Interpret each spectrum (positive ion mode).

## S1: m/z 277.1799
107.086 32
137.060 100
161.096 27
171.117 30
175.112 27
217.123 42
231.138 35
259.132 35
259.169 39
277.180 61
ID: Composition C17H25O3+; not identified further. Estimated probability 0.99. Eluted at 8.9 min.
Peak assignments: 107.086 = C8H11+; 137.060 = C8H9O2+; 161.096 = C11H13O+; 171.117 = C13H15+; 175.112 = C12H15O+; 217.123 = C14H17O2+ (loss of C3H8O); 231.138 = C15H19O2+ (loss of C2H6O); 259.169 = C17H23O2+ (loss of H2O); 277.180 = C17H25O3+ precursor

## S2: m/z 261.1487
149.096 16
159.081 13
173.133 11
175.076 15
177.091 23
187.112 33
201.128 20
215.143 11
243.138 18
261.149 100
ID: Composition C16H21O3+; not identified further. Estimated probability 1.00. Eluted at 8.8 min.
Peak assignments: 149.096 = C10H13O+; 159.081 = C11H11O+; 173.133 = C13H17+ (loss of C3H4O3); 175.076 = C11H11O2+ (loss of C5H10O); 177.091 = C11H13O2+ (loss of C5H8O); 187.112 = C13H15O+ (loss of C3H6O2); 201.128 = C14H17O+ (loss of C2H4O2); 215.143 = C15H19O+ (loss of CH2O2); 243.138 = C16H19O2+ (loss of H2O); 261.149 = C16H21O3+ precursor

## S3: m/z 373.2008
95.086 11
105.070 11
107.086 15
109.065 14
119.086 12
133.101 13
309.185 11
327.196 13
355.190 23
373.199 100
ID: No confident match or formula. Eluted at 8.8 min.

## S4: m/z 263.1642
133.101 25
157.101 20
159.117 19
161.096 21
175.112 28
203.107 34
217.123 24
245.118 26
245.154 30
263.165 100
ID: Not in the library, but it fragments like parthenolide (C=C1C(=O)OC2C1CCC(C)=CCCC1(C)OC21) offset by +14.0157 = +CH2. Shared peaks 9, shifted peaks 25. That gives C16H22O3 ([M+H]+). The formula is firmer than the structure. Eluted at 8.5 min.
Peak assignments: 159.117 = C12H15+; 161.096 = C11H13O+; 175.112 = C12H15O+ (loss of C4H8O2); 203.107 = C13H15O2+ (loss of C3H8O); 217.123 = C14H17O2+ (loss of C2H6O); 245.154 = C16H21O2+ (loss of H2O); 263.165 = C16H23O3+ precursor

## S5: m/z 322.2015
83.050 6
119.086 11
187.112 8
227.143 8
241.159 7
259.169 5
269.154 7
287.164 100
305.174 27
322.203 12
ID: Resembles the [M+NH4]+ spectrum of Psilostachyin B (C=C1C(=O)OC2C1CCC(C)=C1CCC(=O)OC12C, m/z 280.1543); the precursor differs by +C3H6. 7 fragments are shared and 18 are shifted. Ion C18H28NO4+, neutral C18H24O4. The formula is firmer than the structure. Eluted at 8.5 min.
Peak assignments: 119.086 = C9H11+; 187.112 = C13H15O+; 227.143 = C16H19O+ (loss of C2H9NO3); 241.159 = C17H21O+ (loss of CH7NO3); 259.169 = C17H23O2+ (loss of CH5NO2); 269.154 = C18H21O2+ (loss of 2 H2O + NH3); 287.164 = C18H23O3+ (loss of H2O + NH3); 305.174 = C18H25O4+ (loss of NH3); 322.203 = C18H28NO4+ precursor

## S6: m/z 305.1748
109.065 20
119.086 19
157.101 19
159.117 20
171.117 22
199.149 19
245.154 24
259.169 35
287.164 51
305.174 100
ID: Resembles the [M+H]+ spectrum of parthenolide (C=C1C(=O)OC2C1CCC(C)=CCCC1(C)OC21, m/z 249.1485); the precursor differs by +C3H4O. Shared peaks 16, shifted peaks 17. Formula C18H24O4, [M+H]+. The link is tentative. Eluted at 8.9 min.
Peak assignments: 109.065 = C7H9O+; 119.086 = C9H11+; 159.117 = C12H15+; 171.117 = C13H15+; 245.154 = C16H21O2+ (loss of C2H4O2); 259.169 = C17H23O2+ (loss of CH2O2); 287.164 = C18H23O3+ (loss of H2O); 305.174 = C18H25O4+ precursor

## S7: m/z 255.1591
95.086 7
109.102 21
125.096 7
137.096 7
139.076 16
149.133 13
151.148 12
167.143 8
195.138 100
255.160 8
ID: Composition C14H23O4+; not identified further. Estimated probability 0.99. Eluted at 8.4 min.
Peak assignments: 95.086 = C7H11+; 109.102 = C8H13+; 125.096 = C8H13O+; 137.096 = C9H13O+; 139.076 = C8H11O2+; 149.133 = C11H17+; 151.148 = C11H19+; 167.143 = C11H19O+ (loss of C3H4O3); 195.138 = C12H19O2+ (loss of C2H4O2); 255.160 = C14H23O4+ precursor

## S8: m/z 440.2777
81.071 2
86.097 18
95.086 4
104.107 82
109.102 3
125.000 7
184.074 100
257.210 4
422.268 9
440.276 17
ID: Level 3: LPC 12:0 | C20H42NO7P | [M+H]+. The spectrum gives chain length, not branching or attachment site. Eluted at 8.8 min.
Peak assignments: 86.097 = C5H12N+; 104.107 = C5H14NO+; 125.000 = C2H6O4P+; 184.074 = C5H15NO4P+; 422.268 = C20H41NO6P+ (loss of H2O); 440.276 = C20H43NO7P+ precursor

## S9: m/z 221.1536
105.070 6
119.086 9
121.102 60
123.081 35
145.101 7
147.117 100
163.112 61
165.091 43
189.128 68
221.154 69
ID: Composition C14H21O2+; not identified further. Estimated probability 1.00. Eluted at 8.9 min.
Peak assignments: 105.070 = C8H9+; 119.086 = C9H11+; 121.102 = C9H13+; 123.081 = C8H11O+ (loss of C6H10O); 147.117 = C11H15+ (loss of C3H6O2); 163.112 = C11H15O+ (loss of C3H6O); 165.091 = C10H13O2+ (loss of C4H8); 189.128 = C13H17O+ (loss of CH4O); 221.154 = C14H21O2+ precursor

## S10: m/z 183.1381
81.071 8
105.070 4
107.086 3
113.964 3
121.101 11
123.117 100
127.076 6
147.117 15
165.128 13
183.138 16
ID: Composition C11H19O2+; not identified further. Estimated probability 1.00. Eluted at 8.5 min.
Peak assignments: 81.071 = C6H9+; 121.101 = C9H13+ (loss of C2H6O2); 123.117 = C9H15+ (loss of C2H4O2); 127.076 = C7H11O2+ (loss of C4H8); 147.117 = C11H15+ (loss of 2 H2O); 165.128 = C11H17O+ (loss of H2O); 183.138 = C11H19O2+ precursor

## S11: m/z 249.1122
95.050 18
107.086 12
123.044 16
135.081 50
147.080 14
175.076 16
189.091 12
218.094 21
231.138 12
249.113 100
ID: Composition C14H17O4+; not identified further. Estimated probability 0.99. Eluted at 8.8 min.
Peak assignments: 95.050 = C6H7O+; 107.086 = C8H11+; 123.044 = C7H7O2+; 135.081 = C9H11O+; 147.080 = C10H11O+; 175.076 = C11H11O2+ (loss of C3H6O2); 189.091 = C12H13O2+ (loss of C2H4O2); 218.094 = C13H14O3+•; 249.113 = C14H17O4+ precursor

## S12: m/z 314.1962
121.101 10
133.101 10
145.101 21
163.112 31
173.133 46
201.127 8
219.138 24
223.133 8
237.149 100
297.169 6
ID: Composition C16H28NO5+; not identified further. Estimated probability 1.00. Eluted at 8.3 min.
Peak assignments: 121.101 = C9H13+; 163.112 = C11H15O+; 173.133 = C13H17+; 201.127 = C14H17O+; 219.138 = C14H19O2+ (loss of C2H9NO3); 223.133 = C13H19O3+ (loss of C3H9NO2); 237.149 = C14H21O3+ (loss of C2H7NO2)

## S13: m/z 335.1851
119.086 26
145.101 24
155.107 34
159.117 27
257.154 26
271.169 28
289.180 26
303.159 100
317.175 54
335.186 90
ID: Composition C19H27O5+; not identified further. Estimated probability 1.00. Eluted at 8.4 min.
Peak assignments: 119.086 = C9H11+; 155.107 = C9H15O2+; 159.117 = C12H15+; 257.154 = C17H21O2+ (loss of C2H6O3); 271.169 = C18H23O2+ (loss of CH2O2 + H2O); 289.180 = C18H25O3+ (loss of CH2O2); 303.159 = C18H23O4+ (loss of CH4O); 317.175 = C19H25O4+ (loss of H2O); 335.186 = C19H27O5+ precursor

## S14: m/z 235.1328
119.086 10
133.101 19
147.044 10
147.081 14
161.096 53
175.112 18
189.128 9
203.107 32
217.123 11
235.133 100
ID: Composition C14H19O3+; not identified further. Estimated probability 1.00. Eluted at 8.4 min.
Peak assignments: 119.086 = C9H11+; 147.044 = C9H7O2+ (loss of C5H12O); 147.081 = C10H11O+ (loss of C4H8O2); 161.096 = C11H13O+ (loss of C3H6O2); 175.112 = C12H15O+ (loss of C2H4O2); 189.128 = C13H17O+ (loss of CH2O2); 203.107 = C13H15O2+ (loss of CH4O); 217.123 = C14H17O2+ (loss of H2O); 235.133 = C14H19O3+ precursor

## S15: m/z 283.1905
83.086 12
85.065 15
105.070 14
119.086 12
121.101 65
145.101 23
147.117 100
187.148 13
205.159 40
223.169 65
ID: Ion C16H27O4+, likely [M+H]+ of C16H26O4; structure open. Estimated probability 0.90. Eluted at 8.3 min.
Peak assignments: 83.086 = C6H11+; 85.065 = C5H9O+; 105.070 = C8H9+; 119.086 = C9H11+; 121.101 = C9H13+; 147.117 = C11H15+; 187.148 = C14H19+ (loss of C2H8O4); 205.159 = C14H21O+ (loss of C2H6O3); 223.169 = C14H23O2+ (loss of C2H4O2)

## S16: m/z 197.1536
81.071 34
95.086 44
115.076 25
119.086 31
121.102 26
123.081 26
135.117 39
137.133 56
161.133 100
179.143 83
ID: Composition C12H21O2+; not identified further. Estimated probability 1.00. Eluted at 8.7 min.
Peak assignments: 81.071 = C6H9+; 95.086 = C7H11+; 115.076 = C6H11O2+ (loss of C6H10); 119.086 = C9H11+ (loss of C3H10O2); 121.102 = C9H13+ (loss of C3H8O2); 123.081 = C8H11O+ (loss of C4H10O); 135.117 = C10H15+ (loss of C2H6O2); 137.133 = C10H17+ (loss of C2H4O2); 161.133 = C12H17+ (loss of 2 H2O); 179.143 = C12H19O+ (loss of H2O)

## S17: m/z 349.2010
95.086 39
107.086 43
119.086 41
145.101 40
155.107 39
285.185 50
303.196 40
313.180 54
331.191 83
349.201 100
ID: Composition C20H29O5+; not identified further. Estimated probability 1.00. Eluted at 8.4 min.
Peak assignments: 95.086 = C7H11+; 107.086 = C8H11+; 119.086 = C9H11+; 155.107 = C9H15O2+; 285.185 = C19H25O2+ (loss of CH2O2 + H2O); 303.196 = C19H27O3+ (loss of CH2O2); 313.180 = C20H25O3+ (loss of 2 H2O); 331.191 = C20H27O4+ (loss of H2O); 349.201 = C20H29O5+ precursor

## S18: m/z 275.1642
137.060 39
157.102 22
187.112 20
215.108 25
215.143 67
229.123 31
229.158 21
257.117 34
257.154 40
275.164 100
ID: Composition C17H23O3+; not identified further. Estimated probability 1.00. Eluted at 8.3 min.
Peak assignments: 137.060 = C8H9O2+; 187.112 = C13H15O+ (loss of C4H8O2); 215.108 = C14H15O2+ (loss of C3H8O); 215.143 = C15H19O+ (loss of C2H4O2); 229.123 = C15H17O2+ (loss of C2H6O); 229.158 = C16H21O+ (loss of CH2O2); 257.154 = C17H21O2+ (loss of H2O); 275.164 = C17H23O3+ precursor

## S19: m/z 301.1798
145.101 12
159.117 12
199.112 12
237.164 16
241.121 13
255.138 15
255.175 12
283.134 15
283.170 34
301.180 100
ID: Composition C19H25O3+; not identified further. Estimated probability 1.00. Eluted at 8.5 min.
Peak assignments: 159.117 = C12H15+; 199.112 = C14H15O+; 237.164 = C18H21+ (loss of CH2O2 + H2O); 255.138 = C17H19O2+ (loss of C2H6O); 255.175 = C18H23O+ (loss of CH2O2); 283.170 = C19H23O2+ (loss of H2O); 301.180 = C19H25O3+ precursor

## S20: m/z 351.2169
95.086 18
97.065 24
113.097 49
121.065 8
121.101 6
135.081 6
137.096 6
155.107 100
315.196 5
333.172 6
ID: Composition C20H31O5+; not identified further. Estimated probability 0.99. Eluted at 8.5 min.
Peak assignments: 95.086 = C7H11+; 97.065 = C6H9O+; 113.097 = C7H13O+; 121.065 = C8H9O+; 121.101 = C9H13+; 135.081 = C9H11O+; 137.096 = C9H13O+; 155.107 = C9H15O2+; 315.196 = C20H27O3+ (loss of 2 H2O)

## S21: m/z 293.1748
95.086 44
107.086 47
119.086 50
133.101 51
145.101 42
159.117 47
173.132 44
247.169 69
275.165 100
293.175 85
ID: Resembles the [M+H]+ spectrum of parthenolide (C=C1C(=O)OC2C1CCC(C)=CCCC1(C)OC21, m/z 249.1485); the precursor differs by +C2H4O. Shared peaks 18, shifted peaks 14. So [M+H]+ of C17H24O4. The formula is firmer than the structure. Eluted at 8.9 min.
Peak assignments: 95.086 = C7H11+; 107.086 = C8H11+; 119.086 = C9H11+; 159.117 = C12H15+; 247.169 = C16H23O2+ (loss of CH2O2); 275.165 = C17H23O3+ (loss of H2O); 293.175 = C17H25O4+ precursor

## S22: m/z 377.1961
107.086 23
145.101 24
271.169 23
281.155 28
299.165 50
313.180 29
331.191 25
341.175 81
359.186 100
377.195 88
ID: Ion C21H29O6+, likely [M+H]+ of C21H28O6; structure open. Class: Prenol lipids. Estimated probability 0.92. Eluted at 8.4 min.
Peak assignments: 107.086 = C8H11+; 271.169 = C18H23O2+; 281.155 = C19H21O2+ (loss of C2H8O4); 299.165 = C19H23O3+ (loss of C2H6O3); 313.180 = C20H25O3+ (loss of CH2O2 + H2O); 331.191 = C20H27O4+ (loss of CH2O2); 341.175 = C21H25O4+ (loss of 2 H2O); 359.186 = C21H27O5+ (loss of H2O); 377.195 = C21H29O6+ precursor

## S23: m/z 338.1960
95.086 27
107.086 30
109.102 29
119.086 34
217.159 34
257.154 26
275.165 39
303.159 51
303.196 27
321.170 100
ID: Ion C18H28NO5+, likely [M+NH4]+ of C18H24O5; structure open. Estimated probability 0.99. Eluted at 8.6 min.
Peak assignments: 95.086 = C7H11+; 107.086 = C8H11+; 109.102 = C8H13+; 119.086 = C9H11+; 217.159 = C15H21O+; 257.154 = C17H21O2+ (loss of CH7NO3); 275.165 = C17H23O3+ (loss of CH5NO2); 303.159 = C18H23O4+ (loss of H2O + NH3); 321.170 = C18H25O5+ (loss of NH3)

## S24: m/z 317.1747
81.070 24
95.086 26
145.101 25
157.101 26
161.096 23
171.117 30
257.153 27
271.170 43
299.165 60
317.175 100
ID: Composition C19H25O4+; not identified further. Estimated probability 1.00. Eluted at 8.4 min.
Peak assignments: 81.070 = C6H9+; 95.086 = C7H11+; 161.096 = C11H13O+; 171.117 = C13H15+; 271.170 = C18H23O2+ (loss of CH2O2); 299.165 = C19H23O3+ (loss of H2O); 317.175 = C19H25O4+ precursor

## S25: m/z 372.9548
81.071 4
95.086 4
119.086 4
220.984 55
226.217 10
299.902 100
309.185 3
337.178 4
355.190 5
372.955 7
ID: Ion C13H15Br2N2O+, likely [M+H]+ of C13H14Br2N2O; structure open. Class: Indoles and derivatives. Estimated probability 0.98. Eluted at 9.0 min.
Peak assignments: 95.086 = C7H11+; 220.984 = C10H8BrN+•; 299.902 = C10H8Br2N+ (loss of C3H7NO); 372.955 = C13H15Br2N2O+ precursor

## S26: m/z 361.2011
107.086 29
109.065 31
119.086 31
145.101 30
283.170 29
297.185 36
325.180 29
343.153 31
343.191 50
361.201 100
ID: Composition C21H29O5+; not identified further. Estimated probability 1.00. Eluted at 8.7 min.
Peak assignments: 107.086 = C8H11+; 109.065 = C7H9O+; 119.086 = C9H11+; 283.170 = C19H23O2+ (loss of C2H6O3); 297.185 = C20H25O2+ (loss of CH2O2 + H2O); 325.180 = C21H25O3+ (loss of 2 H2O); 343.191 = C21H27O4+ (loss of H2O); 361.201 = C21H29O5+ precursor

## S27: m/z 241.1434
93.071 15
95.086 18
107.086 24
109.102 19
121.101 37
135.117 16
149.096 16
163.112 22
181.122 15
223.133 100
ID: Composition C13H21O4+; not identified further. Estimated probability 0.99. Eluted at 8.5 min.
Peak assignments: 93.071 = C7H9+; 95.086 = C7H11+; 107.086 = C8H11+; 109.102 = C8H13+; 121.101 = C9H13+; 135.117 = C10H15+; 149.096 = C10H13O+ (loss of C3H8O3); 163.112 = C11H15O+ (loss of C2H6O3); 181.122 = C11H17O2+ (loss of C2H4O2); 223.133 = C13H19O3+ (loss of H2O)

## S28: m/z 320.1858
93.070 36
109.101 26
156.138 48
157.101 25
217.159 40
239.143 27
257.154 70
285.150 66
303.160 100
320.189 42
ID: Composition C18H26NO4+; not identified further. Estimated probability 0.99. Eluted at 8.5 min.
Peak assignments: 93.070 = C7H9+; 109.101 = C8H13+; 156.138 = C9H18NO+; 217.159 = C15H21O+; 239.143 = C17H19O+ (loss of CH7NO3); 257.154 = C17H21O2+ (loss of CH5NO2); 285.150 = C18H21O3+ (loss of H2O + NH3); 303.160 = C18H23O4+ (loss of NH3); 320.189 = C18H26NO4+ precursor

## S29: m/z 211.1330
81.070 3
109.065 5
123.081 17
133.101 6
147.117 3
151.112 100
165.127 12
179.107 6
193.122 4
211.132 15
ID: Ion C12H19O3+, likely [M+H]+ of C12H18O3; structure open. Estimated probability 0.92. Eluted at 8.7 min.
Possible structures for C12H18O3 [M+H]+ (probability): Jasmonic acid, CCC=CCC1C(=O)CCC1CC(=O)O, p=0.21; CCCc1oc(CCC(=O)O)c(C)c1C (in silico), p=0.09; none of these, p=0.70
Peak assignments: 109.065 = C7H9O+; 123.081 = C8H11O+ (loss of C4H8O2); 151.112 = C10H15O+ (loss of C2H4O2); 165.127 = C11H17O+ (loss of CH2O2); 179.107 = C11H15O2+ (loss of CH4O); 193.122 = C12H17O2+ (loss of H2O); 211.132 = C12H19O3+ precursor

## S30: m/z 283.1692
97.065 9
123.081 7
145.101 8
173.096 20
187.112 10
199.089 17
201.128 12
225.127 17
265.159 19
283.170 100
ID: Composition C19H23O2+; not identified further. Estimated probability 1.00. Eluted at 8.9 min.
Peak assignments: 97.065 = C6H9O+; 123.081 = C8H11O+; 173.096 = C12H13O+; 187.112 = C13H15O+ (loss of C6H8O); 201.128 = C14H17O+ (loss of C5H6O); 225.127 = C16H17O+ (loss of C3H6O); 265.159 = C19H21O+ (loss of H2O); 283.170 = C19H23O2+ precursor

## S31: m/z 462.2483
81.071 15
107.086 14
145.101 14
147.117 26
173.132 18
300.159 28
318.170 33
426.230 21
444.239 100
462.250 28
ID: Ion C25H36NO7+, likely [M+H]+ of C25H35NO7; structure open. Estimated probability 0.71. Eluted at 8.9 min.
Peak assignments: 81.071 = C6H9+; 107.086 = C8H11+; 147.117 = C11H15+; 173.132 = C13H17+; 300.159 = C18H22NO3+; 318.170 = C18H24NO4+; 444.239 = C25H34NO6+ (loss of H2O); 462.250 = C25H36NO7+ precursor

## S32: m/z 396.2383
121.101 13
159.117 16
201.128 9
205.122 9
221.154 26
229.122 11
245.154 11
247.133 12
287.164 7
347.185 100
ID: Ion C21H34NO6+, likely [M+NH4]+ of C21H30O6; structure open. Estimated probability 0.99. Eluted at 8.6 min.
Peak assignments: 121.101 = C9H13+; 159.117 = C12H15+; 201.128 = C14H17O+; 205.122 = C13H17O2+; 221.154 = C14H21O2+; 245.154 = C16H21O2+; 247.133 = C15H19O3+; 287.164 = C18H23O3+; 347.185 = C20H27O5+ (loss of CH7NO)

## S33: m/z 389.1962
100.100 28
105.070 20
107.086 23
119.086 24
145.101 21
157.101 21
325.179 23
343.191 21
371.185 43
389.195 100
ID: Composition C22H29O6+; not identified further. Estimated probability 1.00. Eluted at 8.6 min.
Peak assignments: 105.070 = C8H9+; 107.086 = C8H11+; 119.086 = C9H11+; 343.191 = C21H27O4+ (loss of CH2O2); 371.185 = C22H27O5+ (loss of H2O); 389.195 = C22H29O6+ precursor

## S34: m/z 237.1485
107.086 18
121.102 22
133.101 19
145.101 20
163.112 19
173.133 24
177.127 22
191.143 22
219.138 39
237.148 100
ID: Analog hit: Walleminone | C=C1CC(O)C(O)C(C)C(=O)CC2C1CC2(C)C | [M+H-H2O]+ | delta +1.9793 | +O -CH2. (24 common, 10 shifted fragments) That gives C14H21O3+. The scaffold is a hypothesis. Eluted at 8.3 min.
Peak assignments: 107.086 = C8H11+; 121.102 = C9H13+; 163.112 = C11H15O+ (loss of C3H6O2); 173.133 = C13H17+ (loss of CH2O2 + H2O); 177.127 = C12H17O+ (loss of C2H4O2); 191.143 = C13H19O+ (loss of CH2O2); 219.138 = C14H19O2+ (loss of H2O); 237.148 = C14H21O3+ precursor

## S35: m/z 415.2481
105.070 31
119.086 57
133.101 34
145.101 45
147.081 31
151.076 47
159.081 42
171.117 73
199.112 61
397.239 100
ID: Composition C25H35O5+; not identified further. Estimated probability 1.00. Eluted at 8.3 min.
Peak assignments: 105.070 = C8H9+; 119.086 = C9H11+; 147.081 = C10H11O+; 151.076 = C9H11O2+; 159.081 = C11H11O+; 171.117 = C13H15+; 199.112 = C14H15O+; 397.239 = C25H33O4+ (loss of H2O)

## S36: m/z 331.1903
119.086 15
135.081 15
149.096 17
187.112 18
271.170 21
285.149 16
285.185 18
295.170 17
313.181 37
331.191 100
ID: Composition C20H27O4+; not identified further. Estimated probability 1.00. Eluted at 8.4 min.
Peak assignments: 119.086 = C9H11+; 135.081 = C9H11O+; 149.096 = C10H13O+; 187.112 = C13H15O+; 271.170 = C18H23O2+ (loss of C2H4O2); 285.149 = C18H21O3+ (loss of C2H6O); 285.185 = C19H25O2+ (loss of CH2O2); 295.170 = C20H23O2+ (loss of 2 H2O); 313.181 = C20H25O3+ (loss of H2O); 331.191 = C20H27O4+ precursor

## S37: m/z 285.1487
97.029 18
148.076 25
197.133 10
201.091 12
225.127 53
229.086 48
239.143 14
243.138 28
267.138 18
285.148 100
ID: Composition C18H21O3+; not identified further. Estimated probability 1.00. Eluted at 8.5 min.
Peak assignments: 97.029 = C5H5O2+; 197.133 = C15H17+ (loss of C3H4O3); 201.091 = C13H13O2+ (loss of C5H8O); 225.127 = C16H17O+ (loss of C2H4O2); 229.086 = C14H13O3+ (loss of C4H8); 239.143 = C17H19O+ (loss of CH2O2); 243.138 = C16H19O2+ (loss of C2H2O); 267.138 = C18H19O2+ (loss of H2O); 285.148 = C18H21O3+ precursor

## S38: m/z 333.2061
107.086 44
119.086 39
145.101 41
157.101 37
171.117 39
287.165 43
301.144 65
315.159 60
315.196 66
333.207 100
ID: Composition C20H29O4+; not identified further. Estimated probability 0.99. Eluted at 8.8 min.
Peak assignments: 107.086 = C8H11+; 119.086 = C9H11+; 171.117 = C13H15+; 287.165 = C18H23O3+ (loss of C2H6O); 315.196 = C20H27O3+ (loss of H2O); 333.207 = C20H29O4+ precursor

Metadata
Source given for the study: environmental samples
Mass spectrometer: Q Exactive
Preparation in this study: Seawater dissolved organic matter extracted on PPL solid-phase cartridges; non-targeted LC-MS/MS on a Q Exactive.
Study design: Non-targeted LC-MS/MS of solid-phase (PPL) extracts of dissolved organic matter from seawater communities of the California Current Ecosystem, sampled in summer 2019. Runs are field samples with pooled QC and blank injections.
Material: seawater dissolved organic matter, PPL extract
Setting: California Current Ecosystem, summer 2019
Extract: PPL solid-phase extraction
Project: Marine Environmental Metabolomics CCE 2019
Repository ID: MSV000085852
